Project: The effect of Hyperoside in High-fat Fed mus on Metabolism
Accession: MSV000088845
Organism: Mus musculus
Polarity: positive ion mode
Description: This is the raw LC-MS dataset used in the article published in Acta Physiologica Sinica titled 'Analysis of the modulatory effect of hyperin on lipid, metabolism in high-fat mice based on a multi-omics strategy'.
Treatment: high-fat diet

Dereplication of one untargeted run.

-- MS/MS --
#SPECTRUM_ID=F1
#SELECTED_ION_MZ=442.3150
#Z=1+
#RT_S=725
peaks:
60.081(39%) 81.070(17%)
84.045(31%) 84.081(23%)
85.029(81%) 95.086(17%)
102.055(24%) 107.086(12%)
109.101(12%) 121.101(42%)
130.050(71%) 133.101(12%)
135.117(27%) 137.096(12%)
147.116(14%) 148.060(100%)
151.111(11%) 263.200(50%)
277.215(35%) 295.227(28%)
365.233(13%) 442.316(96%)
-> acylcarnitine; CAR 17:2;O2; C24H43NO6; [M+H]+.
Fragment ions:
60.081 C3H10N+
81.070 C6H9+
84.045 C4H6NO+
84.081 C5H10N+
85.029 C4H5O2+
95.086 C7H11+
102.055 C4H8NO2+
107.086 C8H11+
109.101 C8H13+
121.101 C9H13+
130.050 C5H8NO3+
133.101 C10H13+
135.117 C10H15+
137.096 C9H13O+
147.116 C11H15+
148.060 C5H10NO4+
151.111 C10H15O+
263.200 C17H27O2+
277.215 C18H29O2+
295.227 C18H31O3+
365.233 C21H33O5+ loss of C3H11NO
442.316 C24H44NO6+ precursor

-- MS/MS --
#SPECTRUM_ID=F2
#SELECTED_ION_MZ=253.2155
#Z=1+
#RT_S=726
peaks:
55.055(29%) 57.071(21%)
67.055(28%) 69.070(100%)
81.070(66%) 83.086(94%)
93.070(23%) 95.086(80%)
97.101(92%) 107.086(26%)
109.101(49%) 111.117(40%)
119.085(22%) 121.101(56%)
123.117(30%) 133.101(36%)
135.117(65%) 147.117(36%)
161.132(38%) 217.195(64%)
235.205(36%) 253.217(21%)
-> Composition C16H29O2+; not identified further. Class: Fatty Acyls. (p = 1.00).
Fragment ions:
55.055 C4H7+
57.071 C4H9+
67.055 C5H7+
69.070 C5H9+
81.070 C6H9+
83.086 C6H11+
93.070 C7H9+
95.086 C7H11+
97.101 C7H13+
107.086 C8H11+
109.101 C8H13+
111.117 C8H15+
119.085 C9H11+
121.101 C9H13+
123.117 C9H15+
133.101 C10H13+
135.117 C10H15+
217.195 C16H25+ loss of 2 H2O
235.205 C16H27O+ loss of H2O
253.217 C16H29O2+ precursor

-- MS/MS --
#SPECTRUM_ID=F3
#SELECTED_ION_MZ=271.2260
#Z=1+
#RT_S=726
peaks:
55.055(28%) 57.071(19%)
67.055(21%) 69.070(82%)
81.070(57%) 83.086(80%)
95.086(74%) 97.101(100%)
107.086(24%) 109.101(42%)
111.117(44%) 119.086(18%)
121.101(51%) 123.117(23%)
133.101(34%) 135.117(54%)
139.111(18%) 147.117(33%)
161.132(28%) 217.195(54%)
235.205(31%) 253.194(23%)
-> Composition C16H31O3+; not identified further. Class: Fatty Acyls. (p = 1.00).
Fragment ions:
55.055 C4H7+
57.071 C4H9+
67.055 C5H7+
69.070 C5H9+
81.070 C6H9+
83.086 C6H11+
95.086 C7H11+
97.101 C7H13+
107.086 C8H11+
109.101 C8H13+
111.117 C8H15+
119.086 C9H11+
121.101 C9H13+
123.117 C9H15+
133.101 C10H13+
135.117 C10H15+
139.111 C9H15O+
147.117 C11H15+
217.195 C16H25+ loss of 3 H2O
235.205 C16H27O+ loss of 2 H2O

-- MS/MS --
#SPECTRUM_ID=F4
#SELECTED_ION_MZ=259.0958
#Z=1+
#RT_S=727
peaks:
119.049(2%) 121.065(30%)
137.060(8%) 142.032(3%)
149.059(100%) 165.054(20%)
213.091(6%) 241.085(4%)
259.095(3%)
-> O-Desmethylangolensin, CC(C(=O)c1ccc(O)cc1O)c1ccc(O)cc1; C15H14O4, [M+H]+. No standard was run. Class: Stilbenes. (p = 0.97).
Fragment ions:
121.065 C8H9O+
137.060 C8H9O2+
149.059 C9H9O2+
165.054 C9H9O3+ loss of C6H6O
213.091 C14H13O2+ loss of CH2O2
241.085 C15H13O3+ loss of H2O
259.095 C15H15O4+ precursor
Possible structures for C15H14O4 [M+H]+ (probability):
97% O-Desmethylangolensin, CC(C(=O)c1ccc(O)cc1O)c1ccc(O)cc1
3% something else

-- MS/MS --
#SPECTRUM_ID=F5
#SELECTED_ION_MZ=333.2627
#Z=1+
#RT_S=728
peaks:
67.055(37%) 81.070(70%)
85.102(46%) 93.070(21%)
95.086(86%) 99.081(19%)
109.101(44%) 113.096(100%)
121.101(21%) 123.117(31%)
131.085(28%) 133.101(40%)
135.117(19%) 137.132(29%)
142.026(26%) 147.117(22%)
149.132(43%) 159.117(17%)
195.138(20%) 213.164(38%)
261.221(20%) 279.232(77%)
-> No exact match. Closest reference: FA 18:1;O2 ([M+H]+ 315.2530), shifted by +18.0106 (+H2O). 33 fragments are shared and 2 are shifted. Ion formula C18H37O5+. Treat the relationship as a lead only.
Fragment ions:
67.055 C5H7+
81.070 C6H9+
85.102 C6H13+
93.070 C7H9+
95.086 C7H11+
99.081 C6H11O+
109.101 C8H13+
113.096 C7H13O+
121.101 C9H13+
123.117 C9H15+
133.101 C10H13+
135.117 C10H15+
137.132 C10H17+
147.117 C11H15+
149.132 C11H17+
261.221 C18H29O+ loss of H8O4
279.232 C18H31O2+ loss of 3 H2O

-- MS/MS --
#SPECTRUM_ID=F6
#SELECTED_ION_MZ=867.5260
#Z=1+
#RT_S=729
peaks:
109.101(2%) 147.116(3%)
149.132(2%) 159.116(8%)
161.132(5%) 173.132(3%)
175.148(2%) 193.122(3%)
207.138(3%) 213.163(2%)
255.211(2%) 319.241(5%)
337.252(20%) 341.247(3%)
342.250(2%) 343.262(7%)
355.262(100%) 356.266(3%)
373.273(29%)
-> Unassigned.

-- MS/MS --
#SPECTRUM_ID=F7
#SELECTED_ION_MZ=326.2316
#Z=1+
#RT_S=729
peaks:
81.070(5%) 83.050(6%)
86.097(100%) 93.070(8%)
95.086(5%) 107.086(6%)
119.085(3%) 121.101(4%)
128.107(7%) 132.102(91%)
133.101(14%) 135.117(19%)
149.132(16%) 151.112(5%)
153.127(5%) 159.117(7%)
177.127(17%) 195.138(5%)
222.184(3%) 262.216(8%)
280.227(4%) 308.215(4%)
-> C18H32NO4+; most likely C18H31NO4 as [M+H]+. No structure assigned. Class: Carboxylic acids and derivatives. (p = 0.70).
Fragment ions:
81.070 C6H9+
83.050 C5H7O+
86.097 C5H12N+
93.070 C7H9+
95.086 C7H11+
107.086 C8H11+
128.107 C7H14NO+
132.102 C6H14NO2+
133.101 C10H13+
135.117 C10H15+
149.132 C11H17+
151.112 C10H15O+
153.127 C10H17O+
159.117 C12H15+
177.127 C12H17O+
195.138 C12H19O2+
262.216 C17H28NO+ loss of CH2O2 + H2O
280.227 C17H30NO2+ loss of CH2O2
Possible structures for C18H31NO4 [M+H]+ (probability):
21% N-<9,10-dihydrojasmonoyl>-(S)-isoleucine, CCCCCC1C(=O)CCC1CC(=O)NC(C(=O)O)C(C)CC
79% something else

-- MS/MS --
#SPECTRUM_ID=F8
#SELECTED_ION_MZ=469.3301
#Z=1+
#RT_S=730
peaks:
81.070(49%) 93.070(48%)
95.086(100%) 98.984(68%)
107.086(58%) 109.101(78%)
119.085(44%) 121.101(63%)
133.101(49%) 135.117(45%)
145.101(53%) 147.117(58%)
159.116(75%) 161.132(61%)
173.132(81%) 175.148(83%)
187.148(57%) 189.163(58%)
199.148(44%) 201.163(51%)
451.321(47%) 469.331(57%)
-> Composition C30H45O4+; not identified further. (p = 1.00).
Fragment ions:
81.070 C6H9+
93.070 C7H9+
95.086 C7H11+
107.086 C8H11+
109.101 C8H13+
119.085 C9H11+
121.101 C9H13+
133.101 C10H13+
135.117 C10H15+
145.101 C11H13+
147.117 C11H15+
159.116 C12H15+
161.132 C12H17+
173.132 C13H17+
175.148 C13H19+
187.148 C14H19+
189.163 C14H21+
199.148 C15H19+
201.163 C15H21+
451.321 C30H43O3+ loss of H2O
469.331 C30H45O4+ precursor

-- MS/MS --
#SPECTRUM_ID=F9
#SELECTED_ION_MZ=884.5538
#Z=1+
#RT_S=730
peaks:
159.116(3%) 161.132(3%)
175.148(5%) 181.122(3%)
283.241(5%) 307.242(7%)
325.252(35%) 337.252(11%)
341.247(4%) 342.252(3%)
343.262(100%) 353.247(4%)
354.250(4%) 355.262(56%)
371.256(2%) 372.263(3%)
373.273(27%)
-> Unknown.

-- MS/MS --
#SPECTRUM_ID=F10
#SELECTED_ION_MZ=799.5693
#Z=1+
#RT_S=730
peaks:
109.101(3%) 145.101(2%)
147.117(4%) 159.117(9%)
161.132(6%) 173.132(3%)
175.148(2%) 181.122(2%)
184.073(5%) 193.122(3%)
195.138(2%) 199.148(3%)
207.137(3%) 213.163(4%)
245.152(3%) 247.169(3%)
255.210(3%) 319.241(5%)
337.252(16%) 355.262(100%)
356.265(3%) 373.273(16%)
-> Composition C48H79O9+; not identified further. This ion alone may not settle the call. (p = 0.95).
Fragment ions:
147.117 C11H15+
159.117 C12H15+
161.132 C12H17+
213.163 C16H21+
319.241 C24H31+
337.252 C24H33O+
355.262 C24H35O2+
373.273 C24H37O3+

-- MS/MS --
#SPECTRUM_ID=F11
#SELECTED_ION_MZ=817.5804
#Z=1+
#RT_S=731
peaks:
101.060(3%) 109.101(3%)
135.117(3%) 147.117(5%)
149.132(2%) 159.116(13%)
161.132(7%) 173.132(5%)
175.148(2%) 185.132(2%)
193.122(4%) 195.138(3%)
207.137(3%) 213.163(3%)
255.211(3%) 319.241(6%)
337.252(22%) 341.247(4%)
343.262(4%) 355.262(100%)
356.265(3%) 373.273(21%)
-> Composition C48H81O10+; not identified further. Class: Steroids and steroid derivatives. (p = 1.00).
Fragment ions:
147.117 C11H15+
159.116 C12H15+
161.132 C12H17+
173.132 C13H17+
319.241 C24H31+
337.252 C24H33O+
355.262 C24H35O2+
373.273 C24H37O3+
Possible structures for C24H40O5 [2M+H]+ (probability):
30% Muricholic acid, CC(CCC(=O)O)C1CCC2C3C(O)C(O)C4CC(O)CCC4(C)C3CCC12C
70% something else

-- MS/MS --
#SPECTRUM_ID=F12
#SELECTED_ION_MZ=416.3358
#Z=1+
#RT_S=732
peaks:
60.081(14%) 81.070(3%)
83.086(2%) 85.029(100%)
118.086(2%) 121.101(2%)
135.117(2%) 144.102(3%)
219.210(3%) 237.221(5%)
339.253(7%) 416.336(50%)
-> Lipid: CAR 16:0;O (C23H45NO5, [M+H]+).
Fragment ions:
60.081 C3H10N+
85.029 C4H5O2+
237.221 C16H29O+
339.253 C20H35O4+ loss of C3H11NO
416.336 C23H46NO5+ precursor

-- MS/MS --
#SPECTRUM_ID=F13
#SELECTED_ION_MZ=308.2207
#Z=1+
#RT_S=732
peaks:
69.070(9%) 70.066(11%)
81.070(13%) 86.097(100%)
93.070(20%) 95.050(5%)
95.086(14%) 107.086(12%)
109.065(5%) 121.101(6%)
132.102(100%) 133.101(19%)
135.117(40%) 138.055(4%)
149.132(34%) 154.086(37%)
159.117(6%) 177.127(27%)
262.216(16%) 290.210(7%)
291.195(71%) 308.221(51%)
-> Composition C18H30NO3+; not identified further. Class: Carboxylic acids and derivatives. (p = 1.00).
Fragment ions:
69.070 C5H9+
70.066 C4H8N+
81.070 C6H9+
86.097 C5H12N+
93.070 C7H9+
95.050 C6H7O+
95.086 C7H11+
107.086 C8H11+
109.065 C7H9O+
121.101 C9H13+
132.102 C6H14NO2+
133.101 C10H13+
135.117 C10H15+
138.055 C7H8NO2+
149.132 C11H17+
154.086 C8H12NO2+
159.117 C12H15+
177.127 C12H17O+
262.216 C17H28NO+ loss of CH2O2
291.195 C18H27O3+ loss of NH3
308.221 C18H30NO3+ precursor

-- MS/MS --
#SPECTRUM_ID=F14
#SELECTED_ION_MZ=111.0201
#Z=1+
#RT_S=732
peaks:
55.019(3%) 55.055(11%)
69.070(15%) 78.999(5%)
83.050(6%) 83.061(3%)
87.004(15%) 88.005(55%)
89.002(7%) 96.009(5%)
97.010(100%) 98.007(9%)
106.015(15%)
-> Unassigned.

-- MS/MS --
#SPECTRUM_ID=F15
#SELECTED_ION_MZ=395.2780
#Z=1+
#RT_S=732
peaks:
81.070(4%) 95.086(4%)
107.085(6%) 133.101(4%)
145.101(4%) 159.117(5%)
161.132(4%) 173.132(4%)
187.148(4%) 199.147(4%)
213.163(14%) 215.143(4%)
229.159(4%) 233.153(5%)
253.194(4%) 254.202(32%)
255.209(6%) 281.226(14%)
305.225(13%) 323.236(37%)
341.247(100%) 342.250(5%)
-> Composition C23H39O5+; not identified further. Class: Steroids and steroid derivatives. (p = 1.00).
Fragment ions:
95.086 C7H11+
107.085 C8H11+
159.117 C12H15+
199.147 C15H19+
213.163 C16H21+
215.143 C15H19O+
233.153 C15H21O2+
281.226 C21H29+
305.225 C23H29+ loss of H10O5
323.236 C23H31O+ loss of H8O4
341.247 C23H33O2+ loss of 3 H2O

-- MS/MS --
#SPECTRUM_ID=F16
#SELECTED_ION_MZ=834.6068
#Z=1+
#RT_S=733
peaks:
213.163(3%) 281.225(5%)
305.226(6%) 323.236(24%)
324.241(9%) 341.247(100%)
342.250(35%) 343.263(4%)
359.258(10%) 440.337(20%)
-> Composition C48H84NO10+; not identified further. This ion alone may not settle the call. (p = 0.92).
Fragment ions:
281.225 C21H29+
305.226 C23H29+
323.236 C23H31O+
341.247 C23H33O2+
343.263 C23H35O2+
359.258 C23H35O3+
440.337 C25H46NO5+

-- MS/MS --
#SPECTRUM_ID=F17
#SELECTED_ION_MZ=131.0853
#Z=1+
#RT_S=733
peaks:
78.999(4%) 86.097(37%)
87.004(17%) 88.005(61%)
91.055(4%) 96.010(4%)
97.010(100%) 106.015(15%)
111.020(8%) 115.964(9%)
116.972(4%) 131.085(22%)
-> No confident match or formula.

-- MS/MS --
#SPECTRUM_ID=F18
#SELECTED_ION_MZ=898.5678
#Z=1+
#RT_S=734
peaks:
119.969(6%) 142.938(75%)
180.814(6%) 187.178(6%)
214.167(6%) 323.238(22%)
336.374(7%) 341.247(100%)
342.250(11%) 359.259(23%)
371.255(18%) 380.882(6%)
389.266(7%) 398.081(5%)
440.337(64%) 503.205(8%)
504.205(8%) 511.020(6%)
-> Unknown.

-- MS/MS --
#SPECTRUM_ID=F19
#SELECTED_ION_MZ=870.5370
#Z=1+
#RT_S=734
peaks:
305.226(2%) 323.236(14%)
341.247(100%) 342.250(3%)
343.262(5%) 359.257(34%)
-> No annotation.

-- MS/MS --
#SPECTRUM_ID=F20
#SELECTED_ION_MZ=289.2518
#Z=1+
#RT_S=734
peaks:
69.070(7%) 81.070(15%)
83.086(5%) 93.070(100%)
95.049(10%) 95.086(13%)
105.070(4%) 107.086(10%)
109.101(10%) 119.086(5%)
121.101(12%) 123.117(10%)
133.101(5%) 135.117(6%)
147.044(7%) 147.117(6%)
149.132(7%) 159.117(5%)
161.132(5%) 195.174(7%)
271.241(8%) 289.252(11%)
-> Composition C20H33O+; not identified further. Class: Prenol lipids. (p = 1.00).
Fragment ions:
69.070 C5H9+
81.070 C6H9+
83.086 C6H11+
93.070 C7H9+
95.049 C6H7O+
95.086 C7H11+
105.070 C8H9+
107.086 C8H11+
109.101 C8H13+
119.086 C9H11+
121.101 C9H13+
123.117 C9H15+
133.101 C10H13+
135.117 C10H15+
147.117 C11H15+
149.132 C11H17+
159.117 C12H15+
161.132 C12H17+
195.174 C13H23O+ loss of C7H10
271.241 C20H31+ loss of H2O
289.252 C20H33O+ precursor
